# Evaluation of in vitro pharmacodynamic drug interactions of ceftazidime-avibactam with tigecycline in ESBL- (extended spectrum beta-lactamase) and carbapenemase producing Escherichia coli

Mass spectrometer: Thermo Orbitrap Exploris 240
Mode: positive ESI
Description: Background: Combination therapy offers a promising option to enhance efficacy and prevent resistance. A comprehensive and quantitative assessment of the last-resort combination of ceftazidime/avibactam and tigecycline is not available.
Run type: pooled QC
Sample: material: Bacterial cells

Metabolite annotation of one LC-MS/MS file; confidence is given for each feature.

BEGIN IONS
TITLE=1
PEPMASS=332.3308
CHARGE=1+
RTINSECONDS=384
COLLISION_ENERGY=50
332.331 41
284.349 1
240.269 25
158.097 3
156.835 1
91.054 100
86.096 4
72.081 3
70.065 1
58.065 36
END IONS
Ion formula C23H42N+; adduct and structure open.
Peaks: m/z 58.065 C3H8N+; m/z 91.054 C7H7+; m/z 240.269 C16H34N+; m/z 332.331 C23H42N+ (precursor)

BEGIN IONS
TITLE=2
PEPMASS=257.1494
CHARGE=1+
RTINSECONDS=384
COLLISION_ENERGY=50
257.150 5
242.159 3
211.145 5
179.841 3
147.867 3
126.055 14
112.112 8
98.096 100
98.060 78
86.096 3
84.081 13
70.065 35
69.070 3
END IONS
C12H21N2O4+; most likely C12H20N2O4 as [M+H]+. No structure assigned. Likely class: Carboxylic acids and derivatives.
Peaks: m/z 70.065 C4H8N+; m/z 84.081 C5H10N+; m/z 98.060 C5H8NO+; m/z 98.096 C6H12N+; m/z 112.112 C7H14N+; m/z 126.055 C6H8NO2+; m/z 211.145 C11H19N2O2+; m/z 257.150 C12H21N2O4+ (precursor)
Ranked candidates for C12H20N2O4 [M+H]+: CCC(C)C(NC(=O)CN1CCCC1=O)C(=O)O: 10%; CC(C)CC(NC(=O)C1CCCN1C=O)C(=O)O (in silico): 6%; CCC(C)C(NC(=O)C1CCCN1C=O)C(=O)O (in silico): 5%; CC(C)CC(NC(=O)CN1CCCC1=O)C(=O)O: 3%; something else: 76%

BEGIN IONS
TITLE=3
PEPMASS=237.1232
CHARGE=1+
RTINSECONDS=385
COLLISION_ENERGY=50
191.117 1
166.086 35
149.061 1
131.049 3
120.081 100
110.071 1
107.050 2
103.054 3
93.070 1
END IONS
C12H17N2O3+; most likely C12H16N2O3 as [M+H]+. No structure assigned. Likely class: Carboxylic acids and derivatives.
Peaks: m/z 120.081 C8H10N+; m/z 166.086 C9H12NO2+
Ranked candidates for C12H16N2O3 [M+H]+: Ala-phe, CC(N)C(=O)NC(Cc1ccccc1)C(=O)O: 31%; something else: 69%

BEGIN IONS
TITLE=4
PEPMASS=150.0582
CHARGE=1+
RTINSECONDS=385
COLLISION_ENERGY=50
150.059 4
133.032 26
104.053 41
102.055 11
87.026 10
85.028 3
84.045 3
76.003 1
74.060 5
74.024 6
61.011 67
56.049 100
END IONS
Putatively Methionine (C5H11NO2S, [M+H]+): CSCCC(N)C(=O)O Stereochemistry is not determined.
Peaks: m/z 56.049 C3H6N+; m/z 61.011 C2H5S+; m/z 74.024 C2H4NO2+; m/z 74.060 C3H8NO+; m/z 84.045 C4H6NO+; m/z 85.028 C4H5O2+; m/z 87.026 C4H7S+; m/z 102.055 C4H8NO2+; m/z 104.053 C4H10NS+; m/z 133.032 C5H9O2S+; m/z 150.059 C5H12NO2S+ (precursor)

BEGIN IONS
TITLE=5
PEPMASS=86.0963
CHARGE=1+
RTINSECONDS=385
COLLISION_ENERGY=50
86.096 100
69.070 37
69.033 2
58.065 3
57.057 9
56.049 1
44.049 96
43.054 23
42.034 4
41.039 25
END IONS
Ion formula C5H12N+; adduct and structure open.
Peaks: m/z 41.039 C3H5+; m/z 42.034 C2H4N+; m/z 43.054 C3H7+; m/z 44.049 C2H6N+; m/z 69.070 C5H9+; m/z 86.096 C5H12N+ (precursor)

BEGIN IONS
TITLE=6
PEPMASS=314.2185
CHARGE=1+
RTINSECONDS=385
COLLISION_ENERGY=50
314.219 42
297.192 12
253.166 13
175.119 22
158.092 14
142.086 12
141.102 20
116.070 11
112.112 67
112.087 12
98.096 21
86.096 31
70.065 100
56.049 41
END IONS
C14H28N5O3+; most likely C14H27N5O3 as [M+H]+. No structure assigned.
Peaks: m/z 56.049 C3H6N+; m/z 70.065 C4H8N+; m/z 86.096 C5H12N+; m/z 98.096 C6H12N+; m/z 112.087 C5H10N3+; m/z 112.112 C7H14N+; m/z 116.070 C5H10NO2+; m/z 141.102 C7H13N2O+; m/z 142.086 C7H12NO2+; m/z 158.092 C6H12N3O2+; m/z 175.119 C6H15N4O2+; m/z 253.166 C12H21N4O2+; m/z 297.192 C14H25N4O3+; m/z 314.219 C14H28N5O3+ (precursor)

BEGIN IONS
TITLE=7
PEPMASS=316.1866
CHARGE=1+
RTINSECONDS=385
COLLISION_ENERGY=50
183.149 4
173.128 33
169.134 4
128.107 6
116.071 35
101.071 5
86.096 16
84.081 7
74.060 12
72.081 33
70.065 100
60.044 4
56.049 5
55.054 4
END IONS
C14H26N3O5+; most likely C14H25N3O5 as [M+H]+. No structure assigned.
Peaks: m/z 56.049 C3H6N+; m/z 60.044 C2H6NO+; m/z 70.065 C4H8N+; m/z 72.081 C4H10N+; m/z 74.060 C3H8NO+; m/z 84.081 C5H10N+; m/z 86.096 C5H12N+; m/z 101.071 C4H9N2O+; m/z 116.071 C5H10NO2+; m/z 128.107 C7H14NO+; m/z 169.134 C9H17N2O+; m/z 173.128 C8H17N2O2+; m/z 183.149 C10H19N2O+
Ranked candidates for C14H25N3O5 [M+H]+: Thr-Val-Pro, CC(C)C(NC(=O)C(N)C(C)O)C(=O)N1CCCC1C(=O)O: 20%; something else: 80%

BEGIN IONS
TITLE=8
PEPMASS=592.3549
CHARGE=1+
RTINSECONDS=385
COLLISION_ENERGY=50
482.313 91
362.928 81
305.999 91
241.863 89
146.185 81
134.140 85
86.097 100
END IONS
No confident match or formula.

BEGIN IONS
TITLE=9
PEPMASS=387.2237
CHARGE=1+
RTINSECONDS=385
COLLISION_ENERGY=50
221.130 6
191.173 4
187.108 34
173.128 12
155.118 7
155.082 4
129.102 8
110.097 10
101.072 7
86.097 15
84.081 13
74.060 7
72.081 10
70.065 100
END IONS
C17H31N4O6+; most likely C17H30N4O6 as [M+H]+. No structure assigned.
Peaks: m/z 70.065 C4H8N+; m/z 72.081 C4H10N+; m/z 74.060 C3H8NO+; m/z 84.081 C5H10N+; m/z 86.097 C5H12N+; m/z 101.072 C4H9N2O+; m/z 110.097 C7H12N+; m/z 129.102 C6H13N2O+; m/z 155.118 C8H15N2O+; m/z 173.128 C8H17N2O2+; m/z 187.108 C8H15N2O3+
Ranked candidates for C17H30N4O6 [M+H]+: CC(NC(=O)C1CCCN1C(=O)C(NC(=O)C(N)C(C)O)C(C)C)C(=O)O (in silico): 17%; something else: 83%

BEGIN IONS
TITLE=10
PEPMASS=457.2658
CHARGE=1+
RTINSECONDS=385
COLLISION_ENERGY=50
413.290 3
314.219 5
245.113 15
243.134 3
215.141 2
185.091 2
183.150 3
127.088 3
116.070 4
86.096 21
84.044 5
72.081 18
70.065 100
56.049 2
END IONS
C21H37N4O7+; most likely C21H36N4O7 as [M+H]+. No structure assigned.
Peaks: m/z 70.065 C4H8N+; m/z 72.081 C4H10N+; m/z 84.044 C4H6NO+; m/z 86.096 C5H12N+; m/z 245.113 C10H17N2O5+

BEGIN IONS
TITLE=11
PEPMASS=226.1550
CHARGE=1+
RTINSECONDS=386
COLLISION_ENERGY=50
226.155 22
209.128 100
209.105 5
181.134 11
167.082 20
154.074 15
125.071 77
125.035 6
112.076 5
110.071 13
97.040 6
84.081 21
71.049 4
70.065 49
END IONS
Ion formula C11H20N3O2+; adduct and structure open. May be an in-source fragment.
Peaks: m/z 70.065 C4H8N+; m/z 84.081 C5H10N+; m/z 97.040 C4H5N2O+; m/z 110.071 C5H8N3+; m/z 112.076 C6H10NO+; m/z 125.035 C5H5N2O2+; m/z 125.071 C6H9N2O+; m/z 154.074 C7H10N2O2+•; m/z 167.082 C8H11N2O2+; m/z 181.134 C10H17N2O+; m/z 209.128 C11H17N2O2+; m/z 226.155 C11H20N3O2+ (precursor)

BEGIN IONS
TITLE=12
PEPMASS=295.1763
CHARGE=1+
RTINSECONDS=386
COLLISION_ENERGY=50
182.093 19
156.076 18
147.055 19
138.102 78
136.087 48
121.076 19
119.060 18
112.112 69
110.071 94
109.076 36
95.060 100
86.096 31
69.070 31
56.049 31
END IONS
C14H23N4O3+; most likely C14H22N4O3 as [M+H]+. No structure assigned.
Peaks: m/z 56.049 C3H6N+; m/z 69.070 C5H9+; m/z 86.096 C5H12N+; m/z 95.060 C5H7N2+; m/z 109.076 C6H9N2+; m/z 110.071 C5H8N3+; m/z 112.112 C7H14N+; m/z 119.060 C7H7N2+; m/z 121.076 C7H9N2+; m/z 136.087 C7H10N3+; m/z 138.102 C7H12N3+; m/z 147.055 C8H7N2O+; m/z 156.076 C6H10N3O2+; m/z 182.093 C8H12N3O2+

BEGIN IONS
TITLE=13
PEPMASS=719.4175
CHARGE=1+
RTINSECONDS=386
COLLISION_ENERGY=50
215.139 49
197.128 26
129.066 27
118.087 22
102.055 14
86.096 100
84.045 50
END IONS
Ion formula C32H59N6O12+; adduct and structure open.
Peaks: m/z 84.045 C4H6NO+; m/z 86.096 C5H12N+; m/z 102.055 C4H8NO2+; m/z 118.087 C5H12NO2+; m/z 129.066 C5H9N2O2+; m/z 197.128 C10H17N2O2+; m/z 215.139 C10H19N2O3+
Ranked candidates for C16H29N3O6 [2M+H]+: Glu-Leu-Val, CC(C)CC(NC(=O)C(N)CCC(=O)O)C(=O)NC(C(=O)O)C(C)C: 10%; Glu-Ile-Val, CCC(C)C(NC(=O)C(N)CCC(=O)O)C(=O)NC(C(=O)O)C(C)C: 6%; something else: 84%

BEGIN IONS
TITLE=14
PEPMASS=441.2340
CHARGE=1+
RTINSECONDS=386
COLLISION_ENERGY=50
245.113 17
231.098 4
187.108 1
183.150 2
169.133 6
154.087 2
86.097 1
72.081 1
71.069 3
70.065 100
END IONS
C20H33N4O7+; most likely C20H32N4O7 as [M+H]+. No structure assigned.
Peaks: m/z 70.065 C4H8N+; m/z 169.133 C9H17N2O+; m/z 245.113 C10H17N2O5+
Ranked candidates for C20H32N4O7 [M+H]+: CC(C)C(NC(=O)C1CCCN1)C(=O)N1CCCC1C(=O)NC(CCC(=O)O)C(=O)O (in silico): 16%; CC(C)C(N)C(=O)N1CCCC1C(=O)N1CCCC1C(=O)NC(CCC(=O)O)C(=O)O (in silico): 3%; something else: 81%

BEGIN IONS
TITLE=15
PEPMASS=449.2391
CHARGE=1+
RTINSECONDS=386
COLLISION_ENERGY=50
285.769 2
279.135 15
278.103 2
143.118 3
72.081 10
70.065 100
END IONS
C22H33N4O6+; most likely C22H32N4O6 as [M+H]+. No structure assigned.
Peaks: m/z 70.065 C4H8N+; m/z 72.081 C4H10N+; m/z 279.135 C14H19N2O4+
Ranked candidates for C22H32N4O6 [M+H]+: CC(N)C(=O)NC(C(=O)N1CCCC1C(=O)NC(Cc1ccc(O)cc1)C(=O)O)C(C)C (in silico): 10%; something else: 90%

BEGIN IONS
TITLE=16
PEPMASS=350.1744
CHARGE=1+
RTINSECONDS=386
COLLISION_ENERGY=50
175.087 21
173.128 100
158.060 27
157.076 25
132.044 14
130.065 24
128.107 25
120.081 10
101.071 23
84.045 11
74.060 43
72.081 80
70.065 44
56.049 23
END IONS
C14H28N3O5S+; most likely C14H27N3O5S as [M+H]+. No structure assigned.
Peaks: m/z 56.049 C3H6N+; m/z 70.065 C4H8N+; m/z 72.081 C4H10N+; m/z 74.060 C3H8NO+; m/z 84.045 C4H6NO+; m/z 101.071 C4H9N2O+; m/z 120.081 C8H10N+; m/z 128.107 C7H14NO+; m/z 130.065 C9H8N+; m/z 132.044 C8H6NO+; m/z 157.076 C10H9N2+; m/z 158.060 C10H8NO+; m/z 173.128 C8H17N2O2+; m/z 175.087 C10H11N2O+
Ranked candidates for C14H27N3O5S [M+H]+: Thr-Val-Met, CSCCC(NC(=O)C(NC(=O)C(N)C(C)O)C(C)C)C(=O)O: 49%; Val-Thr-Met, CSCCC(NC(=O)C(NC(=O)C(N)C(C)C)C(C)O)C(=O)O: 3%; something else: 48%

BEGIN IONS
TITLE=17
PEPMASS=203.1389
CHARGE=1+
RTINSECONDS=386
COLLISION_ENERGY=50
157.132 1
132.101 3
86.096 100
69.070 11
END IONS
C9H19N2O3+; most likely C9H18N2O3 as [M+H]+. No structure assigned.
Peaks: m/z 69.070 C5H9+; m/z 86.096 C5H12N+
Ranked candidates for C9H18N2O3 [M+H]+: Ala-Ile, CCC(C)C(NC(=O)C(C)N)C(=O)O: 24%; Ala-Leu, CC(C)CC(NC(=O)C(C)N)C(=O)O: 4%; something else: 72%

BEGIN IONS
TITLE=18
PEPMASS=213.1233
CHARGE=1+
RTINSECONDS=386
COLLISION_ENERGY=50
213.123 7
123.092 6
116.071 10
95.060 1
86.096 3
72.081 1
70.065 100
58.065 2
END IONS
C10H17N2O3+; most likely C10H16N2O3 as [M+H]+. No structure assigned.
Peaks: m/z 70.065 C4H8N+; m/z 116.071 C5H10NO2+; m/z 123.092 C7H11N2+; m/z 213.123 C10H17N2O3+ (precursor)
Ranked candidates for C10H16N2O3 [M+H]+: Pro-Pro, O=C(O)C1CCCN1C(=O)C1CCCN1: 56%; something else: 44%

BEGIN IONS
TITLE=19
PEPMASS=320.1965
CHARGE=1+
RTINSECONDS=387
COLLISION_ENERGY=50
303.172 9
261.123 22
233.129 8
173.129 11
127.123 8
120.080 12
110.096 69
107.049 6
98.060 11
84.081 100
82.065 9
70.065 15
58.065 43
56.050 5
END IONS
C17H26N3O3+; most likely C17H25N3O3 as [M+H]+. No structure assigned. Likely class: Carboxylic acids and derivatives.
Peaks: m/z 56.050 C3H6N+; m/z 58.065 C3H8N+; m/z 70.065 C4H8N+; m/z 82.065 C5H8N+; m/z 84.081 C5H10N+; m/z 98.060 C5H8NO+; m/z 107.049 C7H7O+; m/z 110.096 C7H12N+; m/z 120.080 C8H10N+; m/z 127.123 C7H15N2+; m/z 173.129 C8H17N2O2+; m/z 233.129 C13H17N2O2+; m/z 261.123 C14H17N2O3+

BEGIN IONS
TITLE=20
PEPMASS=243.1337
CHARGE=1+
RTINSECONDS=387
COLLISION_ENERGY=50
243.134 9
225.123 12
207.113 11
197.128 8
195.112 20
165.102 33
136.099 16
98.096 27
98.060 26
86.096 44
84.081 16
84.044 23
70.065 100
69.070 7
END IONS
Ion formula C11H19N2O4+; adduct and structure open.
Peaks: m/z 69.070 C5H9+; m/z 70.065 C4H8N+; m/z 84.044 C4H6NO+; m/z 84.081 C5H10N+; m/z 86.096 C5H12N+; m/z 98.060 C5H8NO+; m/z 98.096 C6H12N+; m/z 136.099 C8H12N2+•; m/z 165.102 C9H13N2O+; m/z 195.112 C10H15N2O2+; m/z 197.128 C10H17N2O2+; m/z 207.113 C11H15N2O2+; m/z 225.123 C11H17N2O3+; m/z 243.134 C11H19N2O4+ (precursor)
Ranked candidates for C11H18N2O4 [M+H]+: CC(C)CC1NC(=O)C(CCC(=O)O)NC1=O: 13%; 3-(5-butan-2-yl-3,6-dioxopiperazin-2-yl)propanoic acid, CCC(C)C1NC(=O)C(CCC(=O)O)NC1=O: 9%; Matsudipeptide B, CCC(C)C1NC(=O)C2(OO)CCCN2C1=O: 7%; Actinozine A, CC(C)CC1NC(=O)C2(OO)CCCN2C1=O: 4%; something else: 67%

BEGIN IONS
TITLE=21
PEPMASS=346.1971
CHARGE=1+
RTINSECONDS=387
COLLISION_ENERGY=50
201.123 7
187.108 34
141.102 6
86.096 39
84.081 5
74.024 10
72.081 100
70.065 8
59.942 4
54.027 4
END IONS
C15H28N3O6+; most likely C15H27N3O6 as [M+H]+. No structure assigned.
Peaks: m/z 70.065 C4H8N+; m/z 72.081 C4H10N+; m/z 74.024 C2H4NO2+; m/z 84.081 C5H10N+; m/z 86.096 C5H12N+; m/z 141.102 C7H13N2O+; m/z 187.108 C8H15N2O3+; m/z 201.123 C9H17N2O3+

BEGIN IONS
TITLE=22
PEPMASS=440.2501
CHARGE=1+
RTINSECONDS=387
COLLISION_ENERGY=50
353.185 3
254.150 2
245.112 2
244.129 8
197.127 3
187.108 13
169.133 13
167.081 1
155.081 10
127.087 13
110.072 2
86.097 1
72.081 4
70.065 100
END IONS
C20H34N5O6+; most likely C20H33N5O6 as [M+H]+. No structure assigned.
Peaks: m/z 70.065 C4H8N+; m/z 127.087 C6H11N2O+; m/z 155.081 C7H11N2O2+; m/z 169.133 C9H17N2O+; m/z 187.108 C8H15N2O3+; m/z 244.129 C10H18N3O4+
Ranked candidates for C20H33N5O6 [M+H]+: CC(NC(=O)C1CCCN1C(=O)CNC(=O)C(NC(=O)C1CCCN1)C(C)C)C(=O)O (in silico): 17%; CC(NC(=O)C1CCCN1C(=O)CNC(=O)C1CCCN1C(=O)C(N)C(C)C)C(=O)O (in silico): 3%; something else: 80%

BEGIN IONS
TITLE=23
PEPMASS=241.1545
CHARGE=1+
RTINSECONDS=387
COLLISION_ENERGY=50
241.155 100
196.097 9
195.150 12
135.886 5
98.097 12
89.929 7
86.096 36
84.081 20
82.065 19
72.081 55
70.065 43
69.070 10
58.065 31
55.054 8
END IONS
C12H21N2O3+; most likely C12H20N2O3 as [M+H]+. No structure assigned.
Peaks: m/z 55.054 C4H7+; m/z 58.065 C3H8N+; m/z 69.070 C5H9+; m/z 70.065 C4H8N+; m/z 72.081 C4H10N+; m/z 82.065 C5H8N+; m/z 84.081 C5H10N+; m/z 86.096 C5H12N+; m/z 98.097 C6H12N+; m/z 196.097 C10H14NO3+; m/z 241.155 C12H21N2O3+ (precursor)
Ranked candidates for C12H20N2O3 [M+H]+: O=C(NC1(C(=O)O)CCCCC1)C1CCCN1: 5%; CCC(C)C(NC(=O)C1CCC=CN1)C(=O)O (in silico): 4%; CN1CCCC(C(=O)N2CCCC2C(=O)O)C1: 3%; something else: 88%

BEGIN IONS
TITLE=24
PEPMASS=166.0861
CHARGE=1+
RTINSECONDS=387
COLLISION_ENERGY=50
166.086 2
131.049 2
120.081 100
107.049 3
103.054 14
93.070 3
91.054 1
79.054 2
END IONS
Neutral formula C9H11NO2 ([M+H]+); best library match Phenylalanine, SMILES NC(Cc1ccccc1)C(=O)O.
Peaks: m/z 79.054 C6H7+; m/z 91.054 C7H7+; m/z 93.070 C7H9+; m/z 103.054 C8H7+; m/z 107.049 C7H7O+; m/z 120.081 C8H10N+; m/z 131.049 C9H7O+; m/z 166.086 C9H12NO2+ (precursor)

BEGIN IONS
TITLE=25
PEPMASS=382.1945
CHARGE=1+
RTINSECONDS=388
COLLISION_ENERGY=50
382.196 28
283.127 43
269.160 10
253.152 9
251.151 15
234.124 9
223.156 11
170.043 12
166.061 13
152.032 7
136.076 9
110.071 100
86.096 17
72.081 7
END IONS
C16H29N3NaO6+; most likely C16H29N3O6 as [M+Na]+. No structure assigned.
Peaks: m/z 72.081 C4H10N+; m/z 86.096 C5H12N+; m/z 110.071 C5H8N3+; m/z 136.076 C8H10NO+; m/z 152.032 C5H7NNaO3+; m/z 166.061 C7H8N3O2+; m/z 170.043 C5H9NNaO4+; m/z 223.156 C13H21NO2+•; m/z 253.152 C11H22N2NaO3+; m/z 283.127 C11H20N2NaO5+; m/z 382.196 C16H29N3NaO6+ (precursor)

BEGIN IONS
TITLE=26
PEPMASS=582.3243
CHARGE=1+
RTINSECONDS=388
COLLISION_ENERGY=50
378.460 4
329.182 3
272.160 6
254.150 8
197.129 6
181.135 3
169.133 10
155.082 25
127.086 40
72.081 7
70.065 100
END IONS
C26H44N7O8+; most likely C26H43N7O8 as [M+H]+. No structure assigned.
Peaks: m/z 70.065 C4H8N+; m/z 72.081 C4H10N+; m/z 127.086 C6H11N2O+; m/z 155.082 C7H11N2O2+; m/z 169.133 C9H17N2O+; m/z 197.129 C10H17N2O2+; m/z 254.150 C12H20N3O3+; m/z 272.160 C12H22N3O4+
Ranked candidates for C26H43N7O8 [M+H]+: CC(C)C(NC(=O)C1CCCN1C(=O)CN)C(=O)NCC(=O)N1CCCC1C(=O)NC(C(=O)NCC(=O)O)C(C)C (in silico): 18%; something else: 82%

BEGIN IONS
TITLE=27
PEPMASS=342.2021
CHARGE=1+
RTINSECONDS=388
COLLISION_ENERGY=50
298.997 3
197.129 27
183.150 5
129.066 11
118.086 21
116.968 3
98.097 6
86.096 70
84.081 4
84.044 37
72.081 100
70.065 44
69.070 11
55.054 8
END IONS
Ion formula C16H28N3O5+; adduct and structure open.
Peaks: m/z 55.054 C4H7+; m/z 69.070 C5H9+; m/z 70.065 C4H8N+; m/z 72.081 C4H10N+; m/z 84.044 C4H6NO+; m/z 84.081 C5H10N+; m/z 86.096 C5H12N+; m/z 98.097 C6H12N+; m/z 118.086 C5H12NO2+; m/z 129.066 C5H9N2O2+; m/z 183.150 C10H19N2O+; m/z 197.129 C10H17N2O2+
Ranked candidates: Glu-Ile-Val, CCC(C)C(NC(=O)C(N)CCC(=O)O)C(=O)NC(C(=O)O)C(C)C as [M+H-H2O]+: 11%; CCC(C)C(NC(=O)C1CCC(=O)N1)C(=O)NC(C(=O)O)C(C)C as [M+H]+ (in silico): 9%; something else: 80%

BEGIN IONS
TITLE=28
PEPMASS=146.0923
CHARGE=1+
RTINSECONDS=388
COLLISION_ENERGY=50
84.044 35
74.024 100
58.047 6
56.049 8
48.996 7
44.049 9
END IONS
Ion formula C5H12N3O2+; adduct and structure open.
Peaks: m/z 44.049 C2H6N+; m/z 56.049 C3H6N+; m/z 74.024 C2H4NO2+; m/z 84.044 C4H6NO+

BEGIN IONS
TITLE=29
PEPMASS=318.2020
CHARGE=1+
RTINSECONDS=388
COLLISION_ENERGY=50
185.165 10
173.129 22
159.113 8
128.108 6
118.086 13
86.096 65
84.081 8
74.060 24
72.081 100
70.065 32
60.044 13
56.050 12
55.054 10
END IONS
C14H28N3O5+; most likely C14H27N3O5 as [M+H]+. No structure assigned.
Peaks: m/z 55.054 C4H7+; m/z 56.050 C3H6N+; m/z 60.044 C2H6NO+; m/z 70.065 C4H8N+; m/z 72.081 C4H10N+; m/z 74.060 C3H8NO+; m/z 84.081 C5H10N+; m/z 86.096 C5H12N+; m/z 118.086 C5H12NO2+; m/z 159.113 C7H15N2O2+; m/z 173.129 C8H17N2O2+; m/z 185.165 C10H21N2O+
Ranked candidates for C14H27N3O5 [M+H]+: Leu-Ser-Val, CC(C)CC(N)C(=O)NC(CO)C(=O)NC(C(=O)O)C(C)C: 12%; Ser-Leu-Val, CC(C)CC(NC(=O)C(N)CO)C(=O)NC(C(=O)O)C(C)C: 4%; something else: 84%

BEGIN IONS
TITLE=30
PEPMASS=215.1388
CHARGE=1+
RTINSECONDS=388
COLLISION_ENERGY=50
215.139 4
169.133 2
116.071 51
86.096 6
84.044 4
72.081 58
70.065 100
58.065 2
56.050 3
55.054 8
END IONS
Ion formula C10H19N2O3+; adduct and structure open.
Peaks: m/z 55.054 C4H7+; m/z 70.065 C4H8N+; m/z 72.081 C4H10N+; m/z 86.096 C5H12N+; m/z 116.071 C5H10NO2+; m/z 215.139 C10H19N2O3+ (precursor)
